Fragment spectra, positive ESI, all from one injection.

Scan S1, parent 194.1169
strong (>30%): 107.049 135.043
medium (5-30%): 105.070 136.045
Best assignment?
Composition C11H16NO2+; not identified further. Estimated probability 1.00. It comes off at 0.3 min.
Assigned peaks: 105.070 C8H9+; 107.049 C7H7O+; 135.043 C8H7O2+
Ranked candidates: (4-carboxyphenyl)methyl-trimethylazanium, C[N+](C)(C)Cc1ccc(C(=O)O)cc1 as [M]+ (14%); 2-phenyl-2-(trimethylazaniumyl)acetate, C[N+](C)(C)C(C(=O)[O-])c1ccccc1 as [M+H]+ (3%); C[N+](C)(C)CC(=O)c1ccc(O)cc1 as [M]+ (in silico) (3%); not listed (80%)

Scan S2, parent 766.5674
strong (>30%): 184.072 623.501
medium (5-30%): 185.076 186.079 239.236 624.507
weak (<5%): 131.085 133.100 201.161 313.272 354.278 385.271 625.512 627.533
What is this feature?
Composition C44H81NO7P+; not identified further. Likely class: Glycerophospholipids. Estimated probability 0.99. It comes off at 9.0 min.
Assigned peaks: 184.072 C5H15NO4P+; 239.236 C16H31O+; 313.272 C19H37O3+

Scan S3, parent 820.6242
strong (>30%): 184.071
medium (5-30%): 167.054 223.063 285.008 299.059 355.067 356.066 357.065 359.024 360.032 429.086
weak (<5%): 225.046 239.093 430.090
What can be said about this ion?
Level 3: PC O-40:6 | C48H86NO7P | [M+H]+. Sum composition; the individual chains are not resolved. It comes off at 9.7 min.
Assigned peaks: 184.071 C5H15NO4P+

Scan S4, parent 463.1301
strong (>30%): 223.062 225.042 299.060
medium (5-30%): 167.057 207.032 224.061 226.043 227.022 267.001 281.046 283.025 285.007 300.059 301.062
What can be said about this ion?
Composition C23H22F3N2O3S+; not identified further. Estimated probability 0.92. It comes off at 7.6 min.

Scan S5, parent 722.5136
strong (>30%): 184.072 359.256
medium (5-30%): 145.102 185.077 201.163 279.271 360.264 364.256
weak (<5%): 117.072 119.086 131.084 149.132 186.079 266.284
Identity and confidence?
Composition C41H73NO7P+; not identified further. Estimated probability 1.00. It comes off at 8.9 min.
Assigned peaks: 131.084 C10H11+; 145.102 C11H13+; 184.072 C5H15NO4P+; 201.163 C15H21+; 359.256 C23H35O3+

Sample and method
Acquired on: maXis
Run type: blank
Data set: S aureus infection biomarkers
Tags: GNPS, Metabolomics, plasma, human
